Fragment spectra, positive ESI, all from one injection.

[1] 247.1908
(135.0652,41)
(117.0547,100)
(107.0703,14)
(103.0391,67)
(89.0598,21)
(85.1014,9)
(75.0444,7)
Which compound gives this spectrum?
Ion C13H27O4+, likely [M+H]+ of C13H26O4; structure open. Estimated probability 0.92. It comes off at 10.4 min.
Peak formulas, by exact mass: 135.0652 = C5H11O4+; 117.0547 = C5H9O3+; 107.0703 = C4H11O3+; 103.0391 = C4H7O3+; 89.0598 = C4H9O2+; 85.1014 = C6H13+; 75.0444 = C3H7O2+

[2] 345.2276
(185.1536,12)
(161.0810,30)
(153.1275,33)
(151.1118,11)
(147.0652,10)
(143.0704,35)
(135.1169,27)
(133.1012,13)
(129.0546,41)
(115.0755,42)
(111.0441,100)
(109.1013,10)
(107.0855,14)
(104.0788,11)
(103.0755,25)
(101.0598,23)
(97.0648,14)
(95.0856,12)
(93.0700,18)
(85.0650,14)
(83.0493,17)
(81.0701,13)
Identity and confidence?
Ion C18H33O6+, likely [M+H]+ of C18H32O6; structure open. Estimated probability 0.97. It comes off at 10.5 min.
Peak formulas, by exact mass: 185.1536 = C11H21O2+; 161.0810 = C7H13O4+; 153.1275 = C10H17O+; 151.1118 = C10H15O+; 147.0652 = C6H11O4+; 143.0704 = C7H11O3+; 135.1169 = C10H15+; 133.1012 = C10H13+; 129.0546 = C6H9O3+; 115.0755 = C6H11O2+; 111.0441 = C6H7O2+; 109.1013 = C8H13+; 107.0855 = C8H11+; 103.0755 = C5H11O2+; 101.0598 = C5H9O2+; 97.0648 = C6H9O+; 95.0856 = C7H11+; 93.0700 = C7H9+; 85.0650 = C5H9O+; 83.0493 = C5H7O+; 81.0701 = C6H9+

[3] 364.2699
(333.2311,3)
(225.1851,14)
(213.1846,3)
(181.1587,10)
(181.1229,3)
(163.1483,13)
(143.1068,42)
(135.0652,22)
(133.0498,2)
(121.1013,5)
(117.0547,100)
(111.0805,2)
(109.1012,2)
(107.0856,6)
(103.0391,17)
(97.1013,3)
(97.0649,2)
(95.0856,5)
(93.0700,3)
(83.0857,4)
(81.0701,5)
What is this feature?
Ion C18H38NO6+, likely [M+NH4]+ of C18H34O6; structure open. Estimated probability 0.97. It comes off at 10.5 min.
Peak formulas, by exact mass: 181.1587 = C12H21O+; 163.1483 = C12H19+; 143.1068 = C8H15O2+; 135.0652 = C5H11O4+; 121.1013 = C9H13+; 117.0547 = C5H9O3+; 107.0856 = C8H11+; 103.0391 = C4H7O3+; 95.0856 = C7H11+; 81.0701 = C6H9+

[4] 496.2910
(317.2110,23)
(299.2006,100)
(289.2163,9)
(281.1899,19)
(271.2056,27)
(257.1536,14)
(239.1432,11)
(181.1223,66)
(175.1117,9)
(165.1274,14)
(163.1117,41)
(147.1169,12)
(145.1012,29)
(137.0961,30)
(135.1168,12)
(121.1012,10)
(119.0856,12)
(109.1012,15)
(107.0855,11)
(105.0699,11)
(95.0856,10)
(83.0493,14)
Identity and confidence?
Ion C26H42NO8+, likely [M+NH4]+ of C26H38O8; structure open. Estimated probability 0.99. It comes off at 10.5 min.
Peak formulas, by exact mass: 317.2110 = C20H29O3+; 299.2006 = C20H27O2+; 289.2163 = C19H29O2+; 271.2056 = C19H27O+; 257.1536 = C17H21O2+; 239.1432 = C17H19O+; 181.1223 = C11H17O2+; 175.1117 = C12H15O+; 165.1274 = C11H17O+; 163.1117 = C11H15O+; 147.1169 = C11H15+; 145.1012 = C11H13+; 137.0961 = C9H13O+; 135.1168 = C10H15+; 121.1012 = C9H13+; 119.0856 = C9H11+; 109.1012 = C8H13+; 107.0855 = C8H11+; 105.0699 = C8H9+; 95.0856 = C7H11+; 83.0493 = C5H7O+

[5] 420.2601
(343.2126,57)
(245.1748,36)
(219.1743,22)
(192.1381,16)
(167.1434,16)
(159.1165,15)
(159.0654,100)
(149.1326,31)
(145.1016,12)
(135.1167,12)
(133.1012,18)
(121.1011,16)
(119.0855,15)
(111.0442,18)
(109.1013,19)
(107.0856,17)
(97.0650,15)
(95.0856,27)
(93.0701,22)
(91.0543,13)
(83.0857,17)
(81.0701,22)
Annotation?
Ion C20H38NO8+, likely [M+NH4]+ of C20H34O8; structure open. Estimated probability 0.98. It comes off at 10.4 min.
Peak formulas, by exact mass: 343.2126 = C18H31O6+; 245.1748 = C13H25O4+; 219.1743 = C15H23O+; 192.1381 = C12H18NO+; 167.1434 = C11H19O+; 159.1165 = C12H15+; 159.0654 = C7H11O4+; 149.1326 = C11H17+; 145.1016 = C11H13+; 135.1167 = C10H15+; 133.1012 = C10H13+; 121.1011 = C9H13+; 119.0855 = C9H11+; 111.0442 = C6H7O2+; 109.1013 = C8H13+; 107.0856 = C8H11+; 97.0650 = C6H9O+; 95.0856 = C7H11+; 93.0701 = C7H9+; 91.0543 = C7H7+; 83.0857 = C6H11+; 81.0701 = C6H9+

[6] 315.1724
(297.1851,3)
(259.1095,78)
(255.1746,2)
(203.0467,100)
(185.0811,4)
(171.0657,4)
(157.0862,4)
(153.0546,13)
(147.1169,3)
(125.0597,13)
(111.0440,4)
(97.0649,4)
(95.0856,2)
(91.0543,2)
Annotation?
Ion C16H28O4P+, likely [M+H]+ of C16H27O4P; structure open. Estimated probability 0.94. It comes off at 10.5 min.
Peak formulas, by exact mass: 259.1095 = C12H20O4P+; 203.0467 = C8H12O4P+; 97.0649 = C6H9O+
Possible structures for C16H27O4P [M+H]+ (probability): COP(=O)(OC)Oc1ccc(C(C)(C)C)cc1C(C)(C)C (in silico), p=19%; something else, p=81%

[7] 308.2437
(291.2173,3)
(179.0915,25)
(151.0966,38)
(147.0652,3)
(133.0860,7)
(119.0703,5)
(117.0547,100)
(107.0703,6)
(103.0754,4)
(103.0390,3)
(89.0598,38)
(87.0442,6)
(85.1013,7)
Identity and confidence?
Ion C15H34NO5+, likely [M+NH4]+ of C15H30O5; structure open. Estimated probability 0.97. It comes off at 10.3 min.
Peak formulas, by exact mass: 179.0915 = C7H15O5+; 151.0966 = C6H15O4+; 133.0860 = C6H13O3+; 119.0703 = C5H11O3+; 117.0547 = C5H9O3+; 107.0703 = C4H11O3+; 103.0754 = C5H11O2+; 89.0598 = C4H9O2+; 87.0442 = C4H7O2+; 85.1013 = C6H13+
Possible structures for C15H30O5 [M+NH4]+ (probability): methyl 2-[2-(2-octoxyethoxy)ethoxy]acetate, CCCCCCCCOCCOCCOCC(=O)OC, p=8%; CCCCCCCCOCCOCCOCCOC=O (in silico), p=5%; something else, p=87%

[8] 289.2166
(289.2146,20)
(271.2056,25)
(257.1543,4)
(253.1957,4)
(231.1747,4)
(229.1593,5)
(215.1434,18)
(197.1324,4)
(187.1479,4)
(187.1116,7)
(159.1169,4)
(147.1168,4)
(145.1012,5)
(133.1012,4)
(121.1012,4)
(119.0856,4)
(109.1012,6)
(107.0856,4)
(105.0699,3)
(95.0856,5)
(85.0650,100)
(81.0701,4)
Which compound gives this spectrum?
Composition C19H29O2+; not identified further. Estimated probability 1.00. It comes off at 10.5 min.
Peak formulas, by exact mass: 289.2146 = C19H29O2+ (precursor); 271.2056 = C19H27O+; 229.1593 = C16H21O+; 215.1434 = C15H19O+; 187.1479 = C14H19+; 187.1116 = C13H15O+; 159.1169 = C12H15+; 145.1012 = C11H13+; 133.1012 = C10H13+; 109.1012 = C8H13+; 95.0856 = C7H11+; 85.0650 = C5H9O+

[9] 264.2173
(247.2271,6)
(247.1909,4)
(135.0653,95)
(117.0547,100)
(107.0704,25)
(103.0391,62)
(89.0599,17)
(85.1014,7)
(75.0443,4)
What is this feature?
Ion C13H30NO4+, likely [M+NH4]+ of C13H26O4; structure open. Estimated probability 0.94. It comes off at 10.4 min.
Peak formulas, by exact mass: 135.0653 = C5H11O4+; 117.0547 = C5H9O3+; 107.0704 = C4H11O3+; 103.0391 = C4H7O3+; 89.0599 = C4H9O2+; 85.1014 = C6H13+; 75.0443 = C3H7O2+

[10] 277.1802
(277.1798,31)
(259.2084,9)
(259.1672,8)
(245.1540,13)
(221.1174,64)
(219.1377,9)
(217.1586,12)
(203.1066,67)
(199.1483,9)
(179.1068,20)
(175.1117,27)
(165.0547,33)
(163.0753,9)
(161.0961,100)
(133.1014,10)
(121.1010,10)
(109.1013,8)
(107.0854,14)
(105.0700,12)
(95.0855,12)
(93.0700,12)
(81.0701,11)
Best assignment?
Composition C17H25O3+; not identified further. Estimated probability 1.00. It comes off at 10.4 min.
Peak formulas, by exact mass: 277.1798 = C17H25O3+ (precursor); 245.1540 = C16H21O2+; 221.1174 = C13H17O3+; 219.1377 = C14H19O2+; 217.1586 = C15H21O+; 203.1066 = C13H15O2+; 199.1483 = C15H19+; 179.1068 = C11H15O2+; 175.1117 = C12H15O+; 165.0547 = C9H9O3+; 163.0753 = C10H11O2+; 161.0961 = C11H13O+; 133.1014 = C10H13+; 121.1010 = C9H13+; 109.1013 = C8H13+; 107.0854 = C8H11+; 105.0700 = C8H9+; 95.0855 = C7H11+; 93.0700 = C7H9+; 81.0701 = C6H9+
Possible structures for C17H24O3 [M+H]+ (probability): CC(C)(C)C1=CC(=CC(=O)CO)C=C(C(C)(C)C)C1=O, p=10%; something else, p=90%

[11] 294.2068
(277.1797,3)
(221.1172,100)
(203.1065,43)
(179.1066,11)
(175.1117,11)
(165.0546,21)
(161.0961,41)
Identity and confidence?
Composition C17H28NO3+; not identified further. Estimated probability 1.00. It comes off at 10.4 min.
Peak formulas, by exact mass: 221.1172 = C13H17O3+; 179.1066 = C11H15O2+; 175.1117 = C12H15O+; 165.0546 = C9H9O3+; 161.0961 = C11H13O+

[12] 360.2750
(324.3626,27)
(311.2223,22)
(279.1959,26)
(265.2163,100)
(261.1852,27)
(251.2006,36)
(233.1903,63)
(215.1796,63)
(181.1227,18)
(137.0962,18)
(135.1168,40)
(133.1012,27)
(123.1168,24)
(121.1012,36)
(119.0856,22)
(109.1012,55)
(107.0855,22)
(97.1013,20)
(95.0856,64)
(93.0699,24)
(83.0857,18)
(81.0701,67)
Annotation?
Ion C19H38NO5+, likely [M+NH4]+ of C19H34O5; structure open. Estimated probability 0.95. It comes off at 10.5 min.
Peak formulas, by exact mass: 311.2223 = C18H31O4+; 279.1959 = C17H27O3+; 265.2163 = C17H29O2+; 261.1852 = C17H25O2+; 251.2006 = C16H27O2+; 233.1903 = C16H25O+; 215.1796 = C16H23+; 181.1227 = C11H17O2+; 137.0962 = C9H13O+; 135.1168 = C10H15+; 133.1012 = C10H13+; 123.1168 = C9H15+; 121.1012 = C9H13+; 119.0856 = C9H11+; 109.1012 = C8H13+; 107.0855 = C8H11+; 97.1013 = C7H13+; 95.0856 = C7H11+; 93.0699 = C7H9+; 83.0857 = C6H11+; 81.0701 = C6H9+

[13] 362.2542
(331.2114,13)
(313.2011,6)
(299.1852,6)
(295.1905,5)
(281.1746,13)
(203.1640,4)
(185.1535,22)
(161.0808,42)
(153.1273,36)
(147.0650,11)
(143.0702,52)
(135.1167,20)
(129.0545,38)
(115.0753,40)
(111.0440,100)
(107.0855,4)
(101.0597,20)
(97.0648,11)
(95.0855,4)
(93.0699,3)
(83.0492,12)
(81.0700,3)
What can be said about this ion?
Composition C18H36NO6+; not identified further. Estimated probability 1.00. It comes off at 10.4 min.
Peak formulas, by exact mass: 331.2114 = C17H31O6+; 313.2011 = C17H29O5+; 299.1852 = C16H27O5+; 295.1905 = C17H27O4+; 281.1746 = C16H25O4+; 185.1535 = C11H21O2+; 161.0808 = C7H13O4+; 153.1273 = C10H17O+; 147.0650 = C6H11O4+; 143.0702 = C7H11O3+; 135.1167 = C10H15+; 129.0545 = C6H9O3+; 115.0753 = C6H11O2+; 111.0440 = C6H7O2+; 101.0597 = C5H9O2+; 97.0648 = C6H9O+; 83.0492 = C5H7O+

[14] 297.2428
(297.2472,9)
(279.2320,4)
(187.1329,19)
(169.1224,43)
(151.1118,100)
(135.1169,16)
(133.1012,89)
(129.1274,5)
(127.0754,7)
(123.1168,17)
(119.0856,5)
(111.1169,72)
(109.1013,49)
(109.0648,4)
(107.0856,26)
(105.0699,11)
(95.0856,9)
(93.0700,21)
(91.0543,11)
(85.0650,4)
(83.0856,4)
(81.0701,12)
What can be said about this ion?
Composition C18H33O3+; not identified further. Estimated probability 0.97. It comes off at 10.6 min.
Peak formulas, by exact mass: 279.2320 = C18H31O2+; 187.1329 = C10H19O3+; 169.1224 = C10H17O2+; 151.1118 = C10H15O+; 135.1169 = C10H15+; 133.1012 = C10H13+; 129.1274 = C8H17O+; 127.0754 = C7H11O2+; 123.1168 = C9H15+; 119.0856 = C9H11+; 111.1169 = C8H15+; 109.1013 = C8H13+; 109.0648 = C7H9O+; 107.0856 = C8H11+; 105.0699 = C8H9+; 95.0856 = C7H11+; 93.0700 = C7H9+; 91.0543 = C7H7+; 85.0650 = C5H9O+; 83.0856 = C6H11+; 81.0701 = C6H9+

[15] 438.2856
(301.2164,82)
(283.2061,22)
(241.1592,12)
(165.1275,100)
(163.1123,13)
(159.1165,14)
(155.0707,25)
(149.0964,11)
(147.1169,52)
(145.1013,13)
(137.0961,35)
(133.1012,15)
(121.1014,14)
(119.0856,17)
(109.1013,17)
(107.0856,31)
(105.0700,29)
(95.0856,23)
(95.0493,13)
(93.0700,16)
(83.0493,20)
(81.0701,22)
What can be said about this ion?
Ion C24H40NO6+, likely [M+NH4]+ of C24H36O6; structure open. Estimated probability 0.99. It comes off at 10.5 min.
Peak formulas, by exact mass: 301.2164 = C20H29O2+; 165.1275 = C11H17O+; 163.1123 = C11H15O+; 159.1165 = C12H15+; 155.0707 = C8H11O3+; 149.0964 = C10H13O+; 147.1169 = C11H15+; 145.1013 = C11H13+; 137.0961 = C9H13O+; 133.1012 = C10H13+; 121.1014 = C9H13+; 119.0856 = C9H11+; 109.1013 = C8H13+; 107.0856 = C8H11+; 105.0700 = C8H9+; 95.0856 = C7H11+; 95.0493 = C6H7O+; 93.0700 = C7H9+; 83.0493 = C5H7O+; 81.0701 = C6H9+

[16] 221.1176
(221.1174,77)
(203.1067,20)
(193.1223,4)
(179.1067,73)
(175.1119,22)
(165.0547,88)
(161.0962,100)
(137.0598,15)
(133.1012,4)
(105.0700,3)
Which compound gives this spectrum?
Composition C13H17O3+; not identified further. Estimated probability 1.00. It comes off at 10.4 min.
Peak formulas, by exact mass: 221.1174 = C13H17O3+ (precursor); 203.1067 = C13H15O2+; 193.1223 = C12H17O2+; 179.1067 = C11H15O2+; 175.1119 = C12H15O+; 165.0547 = C9H9O3+; 161.0962 = C11H13O+; 137.0598 = C8H9O2+; 133.1012 = C10H13+

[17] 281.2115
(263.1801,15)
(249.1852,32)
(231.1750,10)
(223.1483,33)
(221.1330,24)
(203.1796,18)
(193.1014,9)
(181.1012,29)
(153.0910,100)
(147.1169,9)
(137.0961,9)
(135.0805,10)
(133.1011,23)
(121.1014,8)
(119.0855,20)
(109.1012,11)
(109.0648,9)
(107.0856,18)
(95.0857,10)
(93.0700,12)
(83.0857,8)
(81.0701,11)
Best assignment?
Composition C17H29O3+; not identified further. Estimated probability 0.99. It comes off at 10.5 min.
Peak formulas, by exact mass: 249.1852 = C16H25O2+; 231.1750 = C16H23O+; 203.1796 = C15H23+; 153.0910 = C9H13O2+; 147.1169 = C11H15+; 137.0961 = C9H13O+; 135.0805 = C9H11O+; 133.1011 = C10H13+; 121.1014 = C9H13+; 119.0855 = C9H11+; 109.1012 = C8H13+; 109.0648 = C7H9O+; 107.0856 = C8H11+; 95.0857 = C7H11+; 93.0700 = C7H9+; 83.0857 = C6H11+; 81.0701 = C6H9+

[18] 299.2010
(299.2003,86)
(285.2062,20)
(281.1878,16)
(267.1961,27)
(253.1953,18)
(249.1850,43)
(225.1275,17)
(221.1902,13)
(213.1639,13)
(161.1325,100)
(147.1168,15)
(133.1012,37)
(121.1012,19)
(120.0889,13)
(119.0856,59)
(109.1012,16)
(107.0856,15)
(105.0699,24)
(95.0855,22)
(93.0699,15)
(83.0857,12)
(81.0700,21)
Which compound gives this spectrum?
Composition C20H27O2+; not identified further. Estimated probability 1.00. It comes off at 10.5 min.
Peak formulas, by exact mass: 299.2003 = C20H27O2+ (precursor); 253.1953 = C19H25+; 249.1850 = C16H25O2+; 225.1275 = C16H17O+; 213.1639 = C16H21+; 161.1325 = C12H17+; 147.1168 = C11H15+; 133.1012 = C10H13+; 121.1012 = C9H13+; 119.0856 = C9H11+; 109.1012 = C8H13+; 107.0856 = C8H11+; 105.0699 = C8H9+; 95.0855 = C7H11+; 93.0699 = C7H9+; 83.0857 = C6H11+; 81.0700 = C6H9+

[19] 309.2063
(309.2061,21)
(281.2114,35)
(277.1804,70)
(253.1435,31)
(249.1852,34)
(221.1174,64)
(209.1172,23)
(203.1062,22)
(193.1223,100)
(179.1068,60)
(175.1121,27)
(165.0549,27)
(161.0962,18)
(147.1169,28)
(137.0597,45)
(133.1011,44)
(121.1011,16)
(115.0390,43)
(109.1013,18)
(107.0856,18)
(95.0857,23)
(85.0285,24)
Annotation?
Composition C18H29O4+; not identified further. Estimated probability 1.00. It comes off at 10.6 min.
Peak formulas, by exact mass: 309.2061 = C18H29O4+ (precursor); 281.2114 = C17H29O3+; 277.1804 = C17H25O3+; 253.1435 = C14H21O4+; 249.1852 = C16H25O2+; 221.1174 = C13H17O3+; 209.1172 = C12H17O3+; 193.1223 = C12H17O2+; 179.1068 = C11H15O2+; 175.1121 = C12H15O+; 165.0549 = C9H9O3+; 161.0962 = C11H13O+; 147.1169 = C11H15+; 137.0597 = C8H9O2+; 133.1011 = C10H13+; 121.1011 = C9H13+; 115.0390 = C5H7O3+; 109.1013 = C8H13+; 107.0856 = C8H11+; 95.0857 = C7H11+; 85.0285 = C4H5O2+

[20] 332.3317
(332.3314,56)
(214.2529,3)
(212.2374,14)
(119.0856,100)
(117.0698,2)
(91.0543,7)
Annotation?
Composition C23H42N+; not identified further. Class: Benzene and substituted derivatives. Estimated probability 1.00. It comes off at 10.4 min.
Peak formulas, by exact mass: 332.3314 = C23H42N+ (precursor); 212.2374 = C14H30N+; 119.0856 = C9H11+; 91.0543 = C7H7+

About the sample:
Source given for the study: environmental samples
MS platform: Q Exactive
Preparation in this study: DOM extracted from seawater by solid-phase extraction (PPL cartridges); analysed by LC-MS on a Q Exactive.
Method: Q Exactive LC-MS
Extract: solid-phase extraction (PPL)
Material: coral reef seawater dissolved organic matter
Setting: coral reef
Project: DOM - Curacao Coral Reef
